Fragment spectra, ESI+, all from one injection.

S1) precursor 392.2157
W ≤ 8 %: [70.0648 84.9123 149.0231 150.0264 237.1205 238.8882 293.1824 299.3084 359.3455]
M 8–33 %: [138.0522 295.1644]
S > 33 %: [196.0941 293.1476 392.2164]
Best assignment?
Ion C18H31N3NaO5+, likely [M+Na]+ of C18H31N3O5; structure open. Class: Carboxylic acids and derivatives. Another ion of the same compound would help confirm this. RT = 303 s.
Peak formulas, by exact mass: 70.0648 C4H8N+ | 138.0522 C5H9NNaO2+ | 149.0231 C8H5O3+ | 150.0264 C4H5N3NaO2+ | 196.0941 C8H15NNaO3+ | 237.1205 C10H18N2NaO3+ | 293.1476 C13H22N2NaO4+ loss of C5H9NO | 293.1824 C14H26N2NaO3+ loss of C4H5NO2 | 295.1644 C15H23N2O4+ loss of C3H8NNaO | 392.2164 C18H31N3NaO5+ (precursor)

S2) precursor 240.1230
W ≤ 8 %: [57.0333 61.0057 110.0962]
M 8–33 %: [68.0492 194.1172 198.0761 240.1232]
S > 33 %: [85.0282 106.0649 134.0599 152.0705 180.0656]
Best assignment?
Ion C12H18NO4+, likely [M+H]+ of C12H17NO4; structure open. Class: Carboxylic acids and derivatives. RT = 306 s.
Peak formulas, by exact mass: 57.0333 C3H5O+ | 68.0492 C4H6N+ | 85.0282 C4H5O2+ | 106.0649 C7H8N+ | 110.0962 C7H12N+ | 134.0599 C8H8NO+ | 152.0705 C8H10NO2+ loss of C4H8O2 | 180.0656 C9H10NO3+ loss of C3H8O | 194.1172 C11H16NO2+ loss of CH2O2 | 198.0761 C9H12NO4+ loss of C3H6 | 240.1232 C12H18NO4+ (precursor)

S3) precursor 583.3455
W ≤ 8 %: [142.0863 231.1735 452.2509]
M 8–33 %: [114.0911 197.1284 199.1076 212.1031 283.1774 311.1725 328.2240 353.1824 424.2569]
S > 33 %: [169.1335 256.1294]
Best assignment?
Ion C27H47N6O8+, likely [M+H]+ of C27H46N6O8; structure open. Class: Polypeptides. RT = 307 s.
Peak formulas, by exact mass: 114.0911 C6H12NO+ | 142.0863 C7H12NO2+ | 169.1335 C9H17N2O+ | 197.1284 C10H17N2O2+ | 199.1076 C9H15N2O3+ | 212.1031 C9H14N3O3+ | 231.1735 C16H23O+ | 256.1294 C11H18N3O4+ | 283.1774 C15H25NO4+• | 424.2569 C22H36N2O6+•

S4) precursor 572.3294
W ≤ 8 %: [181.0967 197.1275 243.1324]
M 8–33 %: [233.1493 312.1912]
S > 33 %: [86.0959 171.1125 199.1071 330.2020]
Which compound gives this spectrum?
Ion C26H46N5O9+, likely [M+H]+ of C26H45N5O9; structure open. Class: Polypeptides. RT = 310 s.
Peak formulas, by exact mass: 86.0959 C5H12N+ | 171.1125 C8H15N2O2+ | 181.0967 C9H13N2O2+ | 199.1071 C9H15N2O3+ | 233.1493 C10H21N2O4+ | 312.1912 C15H26N3O4+ | 330.2020 C15H28N3O5+

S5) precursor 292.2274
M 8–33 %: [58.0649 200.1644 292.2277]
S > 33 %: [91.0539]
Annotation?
Ion C18H30NO2+, likely [M]+ of C18H30NO2; structure open. Class: Benzene and substituted derivatives. RT = 310 s.
Peak formulas, by exact mass: 58.0649 C3H8N+ | 91.0539 C7H7+ | 200.1644 C11H22NO2+ loss of C7H8 | 292.2277 C18H30NO2+ (precursor)
Chance of each structure for C18H30NO2 [M]+: C[N+](C)(CCCCCCCCC(=O)O)Cc1ccccc1 (in silico), p=0.13 | something else, p=0.87

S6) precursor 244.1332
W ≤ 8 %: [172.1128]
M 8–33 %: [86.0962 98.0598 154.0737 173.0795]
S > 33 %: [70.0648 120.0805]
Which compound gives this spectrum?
The ion is C15H18NO2+. Class: Carboxylic acids and derivatives. RT = 311 s.
Peak formulas, by exact mass: 70.0648 C4H8N+ | 86.0962 C5H12N+ | 98.0598 C5H8NO+ | 120.0805 C8H10N+

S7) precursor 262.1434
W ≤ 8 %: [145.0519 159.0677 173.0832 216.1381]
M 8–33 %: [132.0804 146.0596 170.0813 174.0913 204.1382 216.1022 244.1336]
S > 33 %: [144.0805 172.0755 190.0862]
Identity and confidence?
Ion C15H20NO3+, likely [M+H]+ of C15H19NO3; structure open. RT = 311 s.
Peak formulas, by exact mass: 132.0804 C9H10N+ | 144.0805 C10H10N+ | 146.0596 C9H8NO+ | 170.0813 C8H12NO3+ loss of C7H8 | 172.0755 C11H10NO+ loss of C4H10O2 | 174.0913 C11H12NO+ loss of C4H8O2 | 190.0862 C11H12NO2+ loss of C4H8O | 204.1382 C13H18NO+ loss of C2H2O2 | 216.1022 C13H14NO2+ loss of C2H6O | 216.1381 C14H18NO+ loss of CH2O2 | 244.1336 C15H18NO2+ loss of H2O

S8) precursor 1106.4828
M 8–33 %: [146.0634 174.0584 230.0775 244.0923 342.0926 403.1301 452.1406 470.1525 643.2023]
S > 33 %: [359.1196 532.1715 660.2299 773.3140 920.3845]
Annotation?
Not annotated. RT = 313 s

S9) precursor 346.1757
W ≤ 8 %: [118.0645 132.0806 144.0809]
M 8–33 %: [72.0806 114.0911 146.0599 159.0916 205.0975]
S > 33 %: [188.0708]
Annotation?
Ion C18H24N3O4+, likely [M+H]+ of C18H23N3O4; structure open. Class: Carboxylic acids and derivatives. RT = 317 s.
Peak formulas, by exact mass: 72.0806 C4H10N+ | 114.0911 C6H12NO+ | 118.0645 C8H8N+ | 132.0806 C9H10N+ | 144.0809 C10H10N+ | 146.0599 C9H8NO+ | 159.0916 C10H11N2+ | 188.0708 C11H10NO2+ | 205.0975 C11H13N2O2+
Chance of each structure for C18H23N3O4 [M+H]+: CC(=O)NC(C(=O)NC(Cc1c[nH]c2ccccc12)C(=O)O)C(C)C (in silico), p=0.16 | something else, p=0.84

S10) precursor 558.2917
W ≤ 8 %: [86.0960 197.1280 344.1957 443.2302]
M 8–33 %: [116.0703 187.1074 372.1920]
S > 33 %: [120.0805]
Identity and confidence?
Ion C28H40N5O7+, likely [M+H]+ of C28H39N5O7; structure open. Class: Polypeptides. RT = 321 s.
Peak formulas, by exact mass: 86.0960 C5H12N+ | 116.0703 C5H10NO2+ | 120.0805 C8H10N+ | 187.1074 C8H15N2O3+ | 197.1280 C10H17N2O2+ | 372.1920 C20H26N3O4+
Chance of each structure for C28H39N5O7 [M+H]+: CC(C)CC(NC(=O)C1CCC(=O)N1)C(=O)NC(Cc1ccccc1)C(=O)NC(C)C(=O)N1CCCC1C(=O)O (in silico), p=0.05 | CCC(C)C(NC(=O)C1CCC(=O)N1)C(=O)NC(Cc1ccccc1)C(=O)NC(C)C(=O)N1CCCC1C(=O)O (in silico), p=0.05 | CCCCC(NC(=O)C1NCCC1=O)C(=O)NC(Cc1ccccc1)C(=O)NC(C)C(=O)N1CCCC1C(=O)O, p=0.05 | something else, p=0.85

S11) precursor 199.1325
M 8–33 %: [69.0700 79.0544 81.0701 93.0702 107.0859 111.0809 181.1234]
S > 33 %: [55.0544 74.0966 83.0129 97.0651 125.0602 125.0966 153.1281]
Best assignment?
Ion C11H19O3+, likely [M+H]+ of C11H18O3; structure open. RT = 322 s.
Peak formulas, by exact mass: 55.0544 C4H7+ | 69.0700 C5H9+ | 79.0544 C6H7+ | 81.0701 C6H9+ | 83.0129 C4H3O2+ | 93.0702 C7H9+ | 97.0651 C6H9O+ | 107.0859 C8H11+ loss of C3H8O3 | 111.0809 C7H11O+ loss of C4H8O2 | 125.0602 C7H9O2+ loss of C4H10O | 125.0966 C8H13O+ loss of C3H6O2 | 153.1281 C10H17O+ loss of CH2O2

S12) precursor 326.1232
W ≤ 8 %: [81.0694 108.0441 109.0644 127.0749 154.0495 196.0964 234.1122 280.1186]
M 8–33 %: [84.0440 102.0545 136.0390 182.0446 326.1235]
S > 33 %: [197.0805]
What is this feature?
Ion C15H20NO7+, likely [M+H]+ of C15H19NO7; structure open. Class: Carboxylic acids and derivatives. RT = 323 s.
Peak formulas, by exact mass: 81.0694 C6H9+ | 84.0440 C4H6NO+ | 102.0545 C4H8NO2+ | 108.0441 C6H6NO+ | 109.0644 C7H9O+ | 127.0749 C7H11O2+ | 136.0390 C7H6NO2+ | 154.0495 C7H8NO3+ | 182.0446 C8H8NO4+ | 196.0964 C10H14NO3+ | 197.0805 C10H13O4+ | 234.1122 C13H16NO3+ loss of C2H4O4 | 326.1235 C15H20NO7+ (precursor)

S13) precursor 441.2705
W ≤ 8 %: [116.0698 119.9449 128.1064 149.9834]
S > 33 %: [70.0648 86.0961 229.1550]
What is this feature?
Ion C21H37N4O6+, likely [M+H]+ of C21H36N4O6; structure open. RT = 324 s.
Peak formulas, by exact mass: 70.0648 C4H8N+ | 86.0961 C5H12N+ | 116.0698 C5H10NO2+ | 229.1550 C11H21N2O3+

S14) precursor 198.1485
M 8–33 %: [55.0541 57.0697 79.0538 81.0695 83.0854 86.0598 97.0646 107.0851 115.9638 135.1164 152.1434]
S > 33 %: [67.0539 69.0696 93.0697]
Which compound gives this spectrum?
The ion is C11H20NO2+. RT = 326 s.
Peak formulas, by exact mass: 55.0541 C4H7+ | 57.0697 C4H9+ | 67.0539 C5H7+ | 69.0696 C5H9+ | 79.0538 C6H7+ | 81.0695 C6H9+ | 83.0854 C6H11+ | 86.0598 C4H8NO+ | 93.0697 C7H9+ | 97.0646 C6H9O+ | 107.0851 C8H11+ loss of C3H9NO2 | 135.1164 C10H15+ loss of CH5NO2 | 152.1434 C10H18N+ loss of CH2O2
Chance of each structure for C11H19NO2 [M+H]+: azacyclododecane-2,12-dione, O=C1CCCCCCCCCC(=O)N1, p=0.13 | something else, p=0.87

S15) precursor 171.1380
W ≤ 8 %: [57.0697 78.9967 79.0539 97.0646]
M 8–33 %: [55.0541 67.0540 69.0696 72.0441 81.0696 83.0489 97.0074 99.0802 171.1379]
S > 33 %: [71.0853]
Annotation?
The ion is C10H19O2+. RT = 326 s.
Peak formulas, by exact mass: 55.0541 C4H7+ | 57.0697 C4H9+ | 67.0540 C5H7+ | 69.0696 C5H9+ | 71.0853 C5H11+ | 79.0539 C6H7+ loss of C4H12O2 | 81.0696 C6H9+ loss of C4H10O2 | 83.0489 C5H7O+ loss of C5H12O | 97.0646 C6H9O+ loss of C4H10O | 99.0802 C6H11O+ loss of C4H8O | 171.1379 C10H19O2+ (precursor)

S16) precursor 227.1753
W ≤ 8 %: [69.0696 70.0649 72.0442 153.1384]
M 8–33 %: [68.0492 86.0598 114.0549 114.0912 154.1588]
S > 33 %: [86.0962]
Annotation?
Ion C12H23N2O2+, likely [M+H]+ of C12H22N2O2; structure open. Class: Carboxylic acids and derivatives. RT = 330 s.
Peak formulas, by exact mass: 68.0492 C4H6N+ | 69.0696 C5H9+ | 70.0649 C4H8N+ | 72.0442 C3H6NO+ | 86.0598 C4H8NO+ | 86.0962 C5H12N+ | 114.0549 C5H8NO2+ | 114.0912 C6H12NO+ | 153.1384 C9H17N2+ loss of C3H6O2 | 154.1588 C10H20N+ loss of C2H3NO2
Chance of each structure for C12H22N2O2 [M+H]+: Cyclo(L-leucyl-leucyl), CC(C)CC1NC(=O)C(CC(C)C)NC1=O, p=0.48 | Cyclo-(Leu-Ile), CCC(C)C1N=C(O)C(CC(C)C)N=C1O, p=0.04 | something else, p=0.48

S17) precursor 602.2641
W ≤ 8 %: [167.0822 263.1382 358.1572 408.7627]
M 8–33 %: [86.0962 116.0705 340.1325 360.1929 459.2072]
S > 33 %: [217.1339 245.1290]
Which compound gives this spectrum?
Ion C29H40N5O7S+, likely [M+H]+ of C29H39N5O7S; structure open. RT = 332 s.
Peak formulas, by exact mass: 86.0962 C5H12N+ | 116.0705 C5H10NO2+ | 167.0822 C8H11N2O2+ | 217.1339 C13H17N2O+ | 245.1290 C14H17N2O2+ | 263.1382 C14H19N2O3+ | 340.1325 C15H22N3O4S+
Chance of each structure for C29H39N5O7S [M+H]+: CSCCC(NC(=O)C1CCC(=O)N1)C(=O)N1CCCC1C(=O)NC(Cc1ccccc1)C(=O)N1CCCC1C(=O)O (in silico), p=0.22 | something else, p=0.78

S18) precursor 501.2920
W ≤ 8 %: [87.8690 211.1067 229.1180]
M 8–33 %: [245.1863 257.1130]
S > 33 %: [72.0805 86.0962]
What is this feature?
The ion is C23H41N4O8+. RT = 340 s.
Peak formulas, by exact mass: 72.0805 C4H10N+ | 86.0962 C5H12N+ | 211.1067 C10H15N2O3+ | 229.1180 C10H17N2O4+ | 245.1863 C12H25N2O3+ | 257.1130 C11H17N2O5+

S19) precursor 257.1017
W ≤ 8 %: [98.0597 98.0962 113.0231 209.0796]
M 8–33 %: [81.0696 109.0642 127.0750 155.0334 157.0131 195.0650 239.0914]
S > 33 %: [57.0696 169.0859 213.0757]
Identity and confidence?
Ion C12H17O6+, likely [M+H]+ of C12H16O6; structure open. RT = 342 s.
Peak formulas, by exact mass: 57.0696 C4H9+ | 81.0696 C6H9+ | 109.0642 C7H9O+ | 113.0231 C5H5O3+ | 127.0750 C7H11O2+ | 155.0334 C7H7O4+ | 157.0131 C6H5O5+ | 169.0859 C9H13O3+ loss of C3H4O3 | 195.0650 C10H11O4+ loss of C2H6O2 | 213.0757 C10H13O5+ loss of C2H4O | 239.0914 C12H15O5+ loss of H2O

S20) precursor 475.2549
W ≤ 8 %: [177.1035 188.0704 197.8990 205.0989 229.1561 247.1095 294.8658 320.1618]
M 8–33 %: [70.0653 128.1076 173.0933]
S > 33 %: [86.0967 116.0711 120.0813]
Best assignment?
Ion C24H35N4O6+, likely [M+H]+ of C24H34N4O6; structure open. Class: Polypeptides. RT = 342 s.
Peak formulas, by exact mass: 70.0653 C4H8N+ | 86.0967 C5H12N+ | 116.0711 C5H10NO2+ | 120.0813 C8H10N+ | 128.1076 C7H14NO+ | 188.0704 C11H10NO2+

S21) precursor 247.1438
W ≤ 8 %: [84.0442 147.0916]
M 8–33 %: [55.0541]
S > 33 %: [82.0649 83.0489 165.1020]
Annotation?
The ion is C14H19N2O2+. RT = 343 s.
Peak formulas, by exact mass: 55.0541 C4H7+ | 82.0649 C5H8N+ | 83.0489 C5H7O+ | 84.0442 C4H6NO+ | 165.1020 C9H13N2O+ loss of C5H6O

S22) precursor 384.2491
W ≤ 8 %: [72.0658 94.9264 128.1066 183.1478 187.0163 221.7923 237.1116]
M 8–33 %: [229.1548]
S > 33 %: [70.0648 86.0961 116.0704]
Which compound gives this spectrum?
Ion C19H34N3O5+, likely [M+H]+ of C19H33N3O5; structure open. Class: Carboxylic acids and derivatives. RT = 344 s.
Peak formulas, by exact mass: 70.0648 C4H8N+ | 86.0961 C5H12N+ | 116.0704 C5H10NO2+ | 128.1066 C7H14NO+ | 229.1548 C11H21N2O3+ | 237.1116 C13H17O4+
Chance of each structure for C19H33N3O5 [M+H]+: CCC(C)C(NC(C)=O)C(=O)NC(C(=O)N1CCCC1C(=O)O)C(C)CC (in silico), p=0.06 | CCC(C)C(NC(C)=O)C(=O)NC(CC(C)C)C(=O)N1CCCC1C(=O)O (in silico), p=0.05 | something else, p=0.89

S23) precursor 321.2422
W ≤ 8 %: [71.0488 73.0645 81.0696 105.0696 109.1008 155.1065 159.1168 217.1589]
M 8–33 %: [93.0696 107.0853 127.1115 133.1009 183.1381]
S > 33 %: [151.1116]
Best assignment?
The ion is C20H33O3+. RT = 347 s.
Peak formulas, by exact mass: 71.0488 C4H7O+ | 73.0645 C4H9O+ | 81.0696 C6H9+ | 93.0696 C7H9+ | 105.0696 C8H9+ | 107.0853 C8H11+ | 109.1008 C8H13+ | 127.1115 C8H15O+ | 133.1009 C10H13+ | 151.1116 C10H15O+ | 155.1065 C9H15O2+ | 159.1168 C12H15+ | 183.1381 C11H19O2+ | 217.1589 C15H21O+

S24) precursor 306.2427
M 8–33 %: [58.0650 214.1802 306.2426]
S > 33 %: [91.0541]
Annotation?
Ion C19H32NO2+, likely [M]+ of C19H32NO2; structure open. Class: Benzene and substituted derivatives. RT = 347 s.
Peak formulas, by exact mass: 58.0650 C3H8N+ | 91.0541 C7H7+ | 214.1802 C12H24NO2+ loss of C7H8 | 306.2426 C19H32NO2+ (precursor)
Chance of each structure for C19H32NO2 [M]+: C[N+](C)(CCCCCCCCCC(=O)O)Cc1ccccc1 (in silico), p=0.21 | something else, p=0.79

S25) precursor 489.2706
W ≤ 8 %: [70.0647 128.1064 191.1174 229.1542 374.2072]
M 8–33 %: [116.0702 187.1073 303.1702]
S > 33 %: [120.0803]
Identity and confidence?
Ion C25H37N4O6+, likely [M+H]+ of C25H36N4O6; structure open. Class: Polypeptides. RT = 347 s.
Peak formulas, by exact mass: 70.0647 C4H8N+ | 116.0702 C5H10NO2+ | 120.0803 C8H10N+ | 128.1064 C7H14NO+ | 187.1073 C8H15N2O3+ | 191.1174 C11H15N2O+ | 229.1542 C11H21N2O3+ | 303.1702 C17H23N2O3+
Chance of each structure for C25H36N4O6 [M+H]+: CC(=O)NC(CC(C)C)C(=O)NC(Cc1ccccc1)C(=O)NC(C)C(=O)N1CCCC1C(=O)O (in silico), p=0.09 | CCC(C)C(NC(C)=O)C(=O)NC(Cc1ccccc1)C(=O)NC(C)C(=O)N1CCCC1C(=O)O (in silico), p=0.05 | something else, p=0.86

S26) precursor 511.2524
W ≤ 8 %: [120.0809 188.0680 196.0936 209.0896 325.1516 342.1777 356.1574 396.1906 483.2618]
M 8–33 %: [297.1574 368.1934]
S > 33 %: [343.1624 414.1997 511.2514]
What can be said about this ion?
Ion C25H36N4NaO6+, likely [M+Na]+ of C25H36N4O6; structure open. Class: Polypeptides. RT = 348 s.
Peak formulas, by exact mass: 120.0809 C8H10N+ | 188.0680 C9H11NNaO2+ | 209.0896 C8H14N2NaO3+ | 297.1574 C16H22N2NaO2+ | 325.1516 C17H22N2NaO3+ | 342.1777 C17H25N3NaO3+ | 343.1624 C17H24N2NaO4+ | 356.1574 C17H23N3NaO4+ | 368.1934 C19H27N3NaO3+ | 396.1906 C22H26N3O4+ | 414.1997 C20H29N3NaO5+ loss of C5H7NO | 511.2514 C25H36N4NaO6+ (precursor)

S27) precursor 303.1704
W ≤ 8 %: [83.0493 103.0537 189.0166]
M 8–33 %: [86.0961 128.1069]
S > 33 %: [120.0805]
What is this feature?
Tentative composition C17H23N2O3+. RT = 348 s.
Peak formulas, by exact mass: 83.0493 C5H7O+ | 86.0961 C5H12N+ | 103.0537 C8H7+ | 120.0805 C8H10N+ | 128.1069 C7H14NO+

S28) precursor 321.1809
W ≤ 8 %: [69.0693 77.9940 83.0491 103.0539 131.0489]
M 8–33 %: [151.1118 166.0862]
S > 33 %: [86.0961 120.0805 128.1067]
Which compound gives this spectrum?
Ion C17H25N2O4+, likely [M+H]+ of C17H24N2O4; structure open. Class: Carboxylic acids and derivatives. RT = 349 s.
Peak formulas, by exact mass: 69.0693 C5H9+ | 86.0961 C5H12N+ | 120.0805 C8H10N+ | 128.1067 C7H14NO+ | 131.0489 C9H7O+ | 151.1118 C10H15O+ | 166.0862 C9H12NO2+
Chance of each structure for C17H24N2O4 [M+H]+: CC(=O)NC(CC(C)C)C(=O)NC(Cc1ccccc1)C(=O)O, p=0.20 | CCC(C)C(NC(C)=O)C(=O)NC(Cc1ccccc1)C(=O)O (in silico), p=0.16 | something else, p=0.64

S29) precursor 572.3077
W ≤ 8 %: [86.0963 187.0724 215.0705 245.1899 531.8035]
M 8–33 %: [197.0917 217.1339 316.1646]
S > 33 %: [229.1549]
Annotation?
Ion C29H42N5O7+, likely [M+H]+ of C29H41N5O7; structure open. RT = 352 s.
Peak formulas, by exact mass: 86.0963 C5H12N+ | 197.0917 C9H13N2O3+ | 217.1339 C13H17N2O+ | 229.1549 C11H21N2O3+ | 316.1646 C17H22N3O3+

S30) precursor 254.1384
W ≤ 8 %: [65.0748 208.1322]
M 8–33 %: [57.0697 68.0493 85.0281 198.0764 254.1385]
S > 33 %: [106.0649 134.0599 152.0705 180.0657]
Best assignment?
Ion C13H20NO4+, likely [M+H]+ of C13H19NO4; structure open. Class: Carboxylic acids and derivatives. RT = 353 s.
Peak formulas, by exact mass: 57.0697 C4H9+ | 68.0493 C4H6N+ | 85.0281 C4H5O2+ | 106.0649 C7H8N+ | 134.0599 C8H8NO+ | 152.0705 C8H10NO2+ | 180.0657 C9H10NO3+ loss of C4H10O | 198.0764 C9H12NO4+ loss of C4H8 | 208.1322 C12H18NO2+ loss of CH2O2 | 254.1385 C13H20NO4+ (precursor)

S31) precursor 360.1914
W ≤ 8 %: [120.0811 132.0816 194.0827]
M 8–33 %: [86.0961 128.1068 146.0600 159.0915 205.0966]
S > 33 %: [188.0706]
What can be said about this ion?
Ion C19H26N3O4+, likely [M+H]+ of C19H25N3O4; structure open. Class: Carboxylic acids and derivatives. RT = 354 s.
Peak formulas, by exact mass: 86.0961 C5H12N+ | 120.0811 C8H10N+ | 128.1068 C7H14NO+ | 146.0600 C9H8NO+ | 159.0915 C10H11N2+ | 188.0706 C11H10NO2+ | 205.0966 C11H13N2O2+

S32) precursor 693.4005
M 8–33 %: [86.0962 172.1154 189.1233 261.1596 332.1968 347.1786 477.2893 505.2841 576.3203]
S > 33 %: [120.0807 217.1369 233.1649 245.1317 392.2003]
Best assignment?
Ion C34H57N6O7S+, likely [M+H]+ of C34H56N6O7S; structure open. RT = 355 s.
Peak formulas, by exact mass: 86.0962 C5H12N+ | 120.0807 C8H10N+ | 172.1154 C9H18NS+ | 189.1233 C8H17N2O3+ | 217.1369 C10H21N2OS+ | 233.1649 C14H21N2O+ | 261.1596 C15H21N2O2+ | 332.1968 C18H26N3O3+ | 392.2003 C20H30N3O3S+ | 477.2893 C25H41N4O3S+ | 505.2841 C26H41N4O4S+ | 576.3203 C29H46N5O5S+

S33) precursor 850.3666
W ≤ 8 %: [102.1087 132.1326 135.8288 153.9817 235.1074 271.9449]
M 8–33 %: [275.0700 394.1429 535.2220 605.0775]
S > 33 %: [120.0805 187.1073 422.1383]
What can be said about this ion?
Unassigned. RT = 358 s

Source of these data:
Organism or sample type: Amycolatopsis japonicum
Acquired on: Orbitrap ID-X
Preparation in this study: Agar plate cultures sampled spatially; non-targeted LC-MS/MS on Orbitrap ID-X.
Setting: agar plate
Data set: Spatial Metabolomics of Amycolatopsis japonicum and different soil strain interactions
